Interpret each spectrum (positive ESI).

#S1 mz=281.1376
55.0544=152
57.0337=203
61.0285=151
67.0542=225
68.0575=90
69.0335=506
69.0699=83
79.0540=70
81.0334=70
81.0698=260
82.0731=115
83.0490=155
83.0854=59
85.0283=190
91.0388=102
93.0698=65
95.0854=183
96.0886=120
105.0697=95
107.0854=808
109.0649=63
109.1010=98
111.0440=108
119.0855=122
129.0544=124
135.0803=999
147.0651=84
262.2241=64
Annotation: The ion is C15H21O5+. Elutes at 6.3 min.
Peaks:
- m/z 55.0544 C4H7+
- m/z 57.0337 C3H5O+
- m/z 61.0285 C2H5O2+
- m/z 67.0542 C5H7+
- m/z 69.0335 C4H5O+
- m/z 69.0699 C5H9+
- m/z 79.0540 C6H7+
- m/z 81.0334 C5H5O+
- m/z 81.0698 C6H9+
- m/z 83.0490 C5H7O+
- m/z 83.0854 C6H11+
- m/z 85.0283 C4H5O2+
- m/z 91.0388 C3H7O3+
- m/z 93.0698 C7H9+
- m/z 95.0854 C7H11+
- m/z 105.0697 C8H9+
- m/z 107.0854 C8H11+
- m/z 109.0649 C7H9O+
- m/z 109.1010 C8H13+
- m/z 111.0440 C6H7O2+
- m/z 119.0855 C9H11+
- m/z 129.0544 C6H9O3+
- m/z 135.0803 C9H11O+
- m/z 147.0651 C6H11O4+
Chance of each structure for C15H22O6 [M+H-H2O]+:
- Cc1ccc(C2OC(CO)C(O)C(C(O)CO)O2)cc1C: 27%
- Cc1ccc(C2OCC(O)C(C(O)C(O)CO)O2)cc1C: 9%
- Cc1ccc(C2OCC(O)C(C(O)C(O)CO)O2)c(C)c1: 7%
- none of these: 57%

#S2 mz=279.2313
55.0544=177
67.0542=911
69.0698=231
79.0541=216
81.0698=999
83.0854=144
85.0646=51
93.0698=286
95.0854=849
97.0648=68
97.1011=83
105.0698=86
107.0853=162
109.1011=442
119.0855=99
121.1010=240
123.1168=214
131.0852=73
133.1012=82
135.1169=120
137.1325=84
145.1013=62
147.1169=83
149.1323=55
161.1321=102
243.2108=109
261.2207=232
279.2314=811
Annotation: The ion is C18H31O2+. Class: Fatty Acyls. Elutes at 6.4 min.
Peaks:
- m/z 55.0544 C4H7+
- m/z 67.0542 C5H7+
- m/z 69.0698 C5H9+
- m/z 79.0541 C6H7+
- m/z 81.0698 C6H9+
- m/z 83.0854 C6H11+
- m/z 85.0646 C5H9O+
- m/z 93.0698 C7H9+
- m/z 95.0854 C7H11+
- m/z 97.0648 C6H9O+
- m/z 97.1011 C7H13+
- m/z 105.0698 C8H9+
- m/z 107.0853 C8H11+
- m/z 109.1011 C8H13+
- m/z 119.0855 C9H11+
- m/z 121.1010 C9H13+
- m/z 123.1168 C9H15+
- m/z 131.0852 C10H11+
- m/z 133.1012 C10H13+
- m/z 135.1169 C10H15+
- m/z 137.1325 C10H17+
- m/z 145.1013 C11H13+
- m/z 147.1169 C11H15+
- m/z 149.1323 C11H17+
- m/z 161.1321 C12H17+
- m/z 243.2108 C18H27+ (loss of 2 H2O)
- m/z 261.2207 C18H29O+ (loss of H2O)
- m/z 279.2314 C18H31O2+ precursor

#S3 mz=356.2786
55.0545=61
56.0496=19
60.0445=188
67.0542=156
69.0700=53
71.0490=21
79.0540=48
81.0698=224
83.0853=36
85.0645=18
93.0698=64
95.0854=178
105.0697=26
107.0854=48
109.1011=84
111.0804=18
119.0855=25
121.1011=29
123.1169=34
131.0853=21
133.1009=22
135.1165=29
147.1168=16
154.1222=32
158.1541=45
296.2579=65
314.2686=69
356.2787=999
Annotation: The ion is C20H38NO4+. Elutes at 6.3 min.
Peaks:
- m/z 55.0545 C4H7+
- m/z 56.0496 C3H6N+
- m/z 60.0445 C2H6NO+
- m/z 67.0542 C5H7+
- m/z 69.0700 C5H9+
- m/z 71.0490 C4H7O+
- m/z 79.0540 C6H7+
- m/z 81.0698 C6H9+
- m/z 83.0853 C6H11+
- m/z 85.0645 C5H9O+
- m/z 93.0698 C7H9+
- m/z 95.0854 C7H11+
- m/z 105.0697 C8H9+
- m/z 107.0854 C8H11+
- m/z 109.1011 C8H13+
- m/z 111.0804 C7H11O+
- m/z 119.0855 C9H11+
- m/z 121.1011 C9H13+
- m/z 123.1169 C9H15+
- m/z 131.0853 C10H11+
- m/z 133.1009 C10H13+
- m/z 135.1165 C10H15+
- m/z 147.1168 C11H15+
- m/z 154.1222 C9H16NO+
- m/z 158.1541 C9H20NO+
- m/z 296.2579 C18H34NO2+ (loss of C2H4O2)
- m/z 314.2686 C18H36NO3+ (loss of C2H2O)
- m/z 356.2787 C20H38NO4+ precursor

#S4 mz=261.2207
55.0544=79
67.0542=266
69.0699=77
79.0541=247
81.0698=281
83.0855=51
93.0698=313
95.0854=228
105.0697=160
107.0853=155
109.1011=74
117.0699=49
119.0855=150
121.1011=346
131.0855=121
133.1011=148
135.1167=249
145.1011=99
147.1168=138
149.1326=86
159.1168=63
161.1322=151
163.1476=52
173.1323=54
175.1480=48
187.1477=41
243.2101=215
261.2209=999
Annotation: The ion is C18H29O+. Elutes at 6.3 min.
Peaks:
- m/z 55.0544 C4H7+
- m/z 67.0542 C5H7+
- m/z 69.0699 C5H9+
- m/z 79.0541 C6H7+
- m/z 81.0698 C6H9+
- m/z 83.0855 C6H11+
- m/z 93.0698 C7H9+
- m/z 95.0854 C7H11+
- m/z 105.0697 C8H9+
- m/z 107.0853 C8H11+
- m/z 109.1011 C8H13+
- m/z 117.0699 C9H9+
- m/z 119.0855 C9H11+
- m/z 121.1011 C9H13+
- m/z 131.0855 C10H11+
- m/z 133.1011 C10H13+
- m/z 135.1167 C10H15+
- m/z 145.1011 C11H13+
- m/z 147.1168 C11H15+
- m/z 149.1326 C11H17+
- m/z 159.1168 C12H15+
- m/z 161.1322 C12H17+
- m/z 163.1476 C12H19+ (loss of C6H10O)
- m/z 173.1323 C13H17+ (loss of C5H12O)
- m/z 175.1480 C13H19+ (loss of C5H10O)
- m/z 187.1477 C14H19+ (loss of C4H10O)
- m/z 243.2101 C18H27+ (loss of H2O)
- m/z 261.2209 C18H29O+ precursor

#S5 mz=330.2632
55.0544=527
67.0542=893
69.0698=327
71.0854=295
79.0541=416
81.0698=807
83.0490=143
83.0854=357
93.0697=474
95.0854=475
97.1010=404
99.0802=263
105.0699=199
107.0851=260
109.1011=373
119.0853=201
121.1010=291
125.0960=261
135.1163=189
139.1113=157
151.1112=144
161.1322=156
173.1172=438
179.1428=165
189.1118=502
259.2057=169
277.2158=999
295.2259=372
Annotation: The ion is C18H36NO4+. Elutes at 6.4 min.
Peaks:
- m/z 55.0544 C4H7+
- m/z 67.0542 C5H7+
- m/z 69.0698 C5H9+
- m/z 71.0854 C5H11+
- m/z 79.0541 C6H7+
- m/z 81.0698 C6H9+
- m/z 83.0490 C5H7O+
- m/z 83.0854 C6H11+
- m/z 93.0697 C7H9+
- m/z 95.0854 C7H11+
- m/z 97.1010 C7H13+
- m/z 99.0802 C6H11O+
- m/z 105.0699 C8H9+
- m/z 107.0851 C8H11+
- m/z 109.1011 C8H13+
- m/z 119.0853 C9H11+
- m/z 121.1010 C9H13+
- m/z 125.0960 C8H13O+
- m/z 135.1163 C10H15+
- m/z 139.1113 C9H15O+
- m/z 151.1112 C10H15O+
- m/z 161.1322 C12H17+
- m/z 173.1172 C9H17O3+
- m/z 179.1428 C12H19O+
- m/z 189.1118 C9H17O4+
- m/z 259.2057 C18H27O+ (loss of H9NO3)
- m/z 277.2158 C18H29O2+ (loss of 2 H2O + NH3)
- m/z 295.2259 C18H31O3+ (loss of H2O + NH3)

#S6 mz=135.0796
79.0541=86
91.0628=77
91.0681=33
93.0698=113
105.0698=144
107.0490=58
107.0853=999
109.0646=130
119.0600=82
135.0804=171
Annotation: The ion is C9H11O+. Elutes at 6.4 min.
Peaks:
- m/z 79.0541 C6H7+ (loss of C3H4O)
- m/z 93.0698 C7H9+ (loss of C2H2O)
- m/z 105.0698 C8H9+ (loss of CH2O)
- m/z 107.0490 C7H7O+ (loss of C2H4)
- m/z 107.0853 C8H11+ (loss of CO)
- m/z 109.0646 C7H9O+ (loss of C2H2)
- m/z 135.0804 C9H11O+ precursor

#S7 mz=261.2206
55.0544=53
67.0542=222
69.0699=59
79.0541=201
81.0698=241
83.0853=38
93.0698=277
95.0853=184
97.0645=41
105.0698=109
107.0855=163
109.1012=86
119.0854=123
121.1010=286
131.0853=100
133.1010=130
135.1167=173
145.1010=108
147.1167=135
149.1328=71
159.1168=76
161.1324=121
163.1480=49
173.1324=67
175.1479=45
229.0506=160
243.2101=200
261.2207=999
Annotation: The ion is C18H29O+. Elutes at 6.4 min.
Peaks:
- m/z 55.0544 C4H7+
- m/z 67.0542 C5H7+
- m/z 69.0699 C5H9+
- m/z 79.0541 C6H7+
- m/z 81.0698 C6H9+
- m/z 83.0853 C6H11+
- m/z 93.0698 C7H9+
- m/z 95.0853 C7H11+
- m/z 97.0645 C6H9O+
- m/z 105.0698 C8H9+
- m/z 107.0855 C8H11+
- m/z 109.1012 C8H13+
- m/z 119.0854 C9H11+
- m/z 121.1010 C9H13+
- m/z 131.0853 C10H11+
- m/z 133.1010 C10H13+
- m/z 135.1167 C10H15+
- m/z 145.1010 C11H13+
- m/z 147.1167 C11H15+
- m/z 149.1328 C11H17+
- m/z 159.1168 C12H15+
- m/z 161.1324 C12H17+
- m/z 163.1480 C12H19+ (loss of C6H10O)
- m/z 173.1324 C13H17+ (loss of C5H12O)
- m/z 175.1479 C13H19+ (loss of C5H10O)
- m/z 243.2101 C18H27+ (loss of H2O)
- m/z 261.2207 C18H29O+ precursor

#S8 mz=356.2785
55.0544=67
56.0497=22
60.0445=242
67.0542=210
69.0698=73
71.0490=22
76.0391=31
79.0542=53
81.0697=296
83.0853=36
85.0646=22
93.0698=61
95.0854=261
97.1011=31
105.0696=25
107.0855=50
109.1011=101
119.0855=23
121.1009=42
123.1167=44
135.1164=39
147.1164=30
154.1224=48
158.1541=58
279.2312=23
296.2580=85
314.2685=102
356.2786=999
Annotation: The ion is C20H38NO4+. Elutes at 6.4 min.
Peaks:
- m/z 55.0544 C4H7+
- m/z 56.0497 C3H6N+
- m/z 60.0445 C2H6NO+
- m/z 67.0542 C5H7+
- m/z 69.0698 C5H9+
- m/z 71.0490 C4H7O+
- m/z 76.0391 C2H6NO2+
- m/z 79.0542 C6H7+
- m/z 81.0697 C6H9+
- m/z 83.0853 C6H11+
- m/z 85.0646 C5H9O+
- m/z 93.0698 C7H9+
- m/z 95.0854 C7H11+
- m/z 97.1011 C7H13+
- m/z 105.0696 C8H9+
- m/z 107.0855 C8H11+
- m/z 109.1011 C8H13+
- m/z 119.0855 C9H11+
- m/z 121.1009 C9H13+
- m/z 123.1167 C9H15+
- m/z 135.1164 C10H15+
- m/z 147.1164 C11H15+
- m/z 154.1224 C9H16NO+
- m/z 158.1541 C9H20NO+
- m/z 279.2312 C18H31O2+ (loss of C2H7NO2)
- m/z 296.2580 C18H34NO2+ (loss of C2H4O2)
- m/z 314.2685 C18H36NO3+ (loss of C2H2O)
- m/z 356.2786 C20H38NO4+ precursor

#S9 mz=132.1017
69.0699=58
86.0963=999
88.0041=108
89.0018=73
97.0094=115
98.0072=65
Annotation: Likely formula C6H13NO2 ([M+H]+, ion C6H14NO2+). Class: Carboxylic acids and derivatives. Elutes at 6.4 min.
Peaks:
- m/z 69.0699 C5H9+ (loss of CH5NO2)
- m/z 86.0963 C5H12N+ (loss of CH2O2)
Chance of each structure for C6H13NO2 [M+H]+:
- Leucine, CC(C)CC(N)C(=O)O: 13%
- Isoleucine, CCC(C)C(N)C(=O)O: 6%
- Norleucine, CCCCC(N)C(=O)O: 4%
- none of these: 77%

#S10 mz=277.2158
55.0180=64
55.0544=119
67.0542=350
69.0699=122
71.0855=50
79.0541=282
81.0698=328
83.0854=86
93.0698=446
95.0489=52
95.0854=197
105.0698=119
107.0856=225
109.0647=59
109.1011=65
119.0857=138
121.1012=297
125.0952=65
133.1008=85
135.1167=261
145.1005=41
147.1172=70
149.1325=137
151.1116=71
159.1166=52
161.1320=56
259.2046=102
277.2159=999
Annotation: The ion is C18H29O2+. Elutes at 6.4 min.
Peaks:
- m/z 55.0180 C3H3O+
- m/z 55.0544 C4H7+
- m/z 67.0542 C5H7+
- m/z 69.0699 C5H9+
- m/z 71.0855 C5H11+
- m/z 79.0541 C6H7+
- m/z 81.0698 C6H9+
- m/z 83.0854 C6H11+
- m/z 93.0698 C7H9+
- m/z 95.0489 C6H7O+
- m/z 95.0854 C7H11+
- m/z 105.0698 C8H9+
- m/z 107.0856 C8H11+
- m/z 109.0647 C7H9O+
- m/z 109.1011 C8H13+
- m/z 119.0857 C9H11+
- m/z 121.1012 C9H13+
- m/z 125.0952 C8H13O+
- m/z 133.1008 C10H13+
- m/z 135.1167 C10H15+
- m/z 145.1005 C11H13+
- m/z 147.1172 C11H15+
- m/z 149.1325 C11H17+
- m/z 151.1116 C10H15O+
- m/z 159.1166 C12H15+
- m/z 161.1320 C12H17+
- m/z 259.2046 C18H27O+ (loss of H2O)
- m/z 277.2159 C18H29O2+ precursor

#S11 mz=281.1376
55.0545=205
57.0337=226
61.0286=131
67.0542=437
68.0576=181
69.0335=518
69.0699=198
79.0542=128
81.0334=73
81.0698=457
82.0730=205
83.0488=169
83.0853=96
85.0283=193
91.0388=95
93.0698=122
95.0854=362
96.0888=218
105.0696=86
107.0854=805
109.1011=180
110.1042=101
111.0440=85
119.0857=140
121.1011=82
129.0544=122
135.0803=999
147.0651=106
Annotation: The ion is C15H21O5+. Elutes at 6.4 min.
Peaks:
- m/z 55.0545 C4H7+
- m/z 57.0337 C3H5O+
- m/z 61.0286 C2H5O2+
- m/z 67.0542 C5H7+
- m/z 69.0335 C4H5O+
- m/z 69.0699 C5H9+
- m/z 79.0542 C6H7+
- m/z 81.0334 C5H5O+
- m/z 81.0698 C6H9+
- m/z 83.0488 C5H7O+
- m/z 83.0853 C6H11+
- m/z 85.0283 C4H5O2+
- m/z 91.0388 C3H7O3+
- m/z 93.0698 C7H9+
- m/z 95.0854 C7H11+
- m/z 105.0696 C8H9+
- m/z 107.0854 C8H11+
- m/z 109.1011 C8H13+
- m/z 111.0440 C6H7O2+
- m/z 119.0857 C9H11+
- m/z 121.1011 C9H13+
- m/z 129.0544 C6H9O3+
- m/z 135.0803 C9H11O+
- m/z 147.0651 C6H11O4+

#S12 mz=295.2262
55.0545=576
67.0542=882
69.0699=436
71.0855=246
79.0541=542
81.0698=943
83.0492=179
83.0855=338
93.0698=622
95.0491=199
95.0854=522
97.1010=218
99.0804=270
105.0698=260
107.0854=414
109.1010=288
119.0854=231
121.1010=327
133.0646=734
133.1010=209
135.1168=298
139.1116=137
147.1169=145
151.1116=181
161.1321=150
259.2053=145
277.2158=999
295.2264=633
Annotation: The ion is C18H31O3+. Elutes at 6.4 min.
Peaks:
- m/z 55.0545 C4H7+
- m/z 67.0542 C5H7+
- m/z 69.0699 C5H9+
- m/z 71.0855 C5H11+
- m/z 79.0541 C6H7+
- m/z 81.0698 C6H9+
- m/z 83.0492 C5H7O+
- m/z 83.0855 C6H11+
- m/z 93.0698 C7H9+
- m/z 95.0491 C6H7O+
- m/z 95.0854 C7H11+
- m/z 97.1010 C7H13+
- m/z 99.0804 C6H11O+
- m/z 105.0698 C8H9+
- m/z 107.0854 C8H11+
- m/z 109.1010 C8H13+
- m/z 119.0854 C9H11+
- m/z 121.1010 C9H13+
- m/z 133.0646 C9H9O+
- m/z 133.1010 C10H13+
- m/z 135.1168 C10H15+
- m/z 139.1116 C9H15O+
- m/z 147.1169 C11H15+
- m/z 151.1116 C10H15O+
- m/z 161.1321 C12H17+
- m/z 259.2053 C18H27O+ (loss of 2 H2O)
- m/z 277.2158 C18H29O2+ (loss of H2O)
- m/z 295.2264 C18H31O3+ precursor

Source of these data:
Species: Mus musculus
Instrument: Q Exactive
This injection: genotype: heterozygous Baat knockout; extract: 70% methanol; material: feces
Data set: BAAT knockout mouse metabolome
Tags: Mouse, bile acid, BAAT
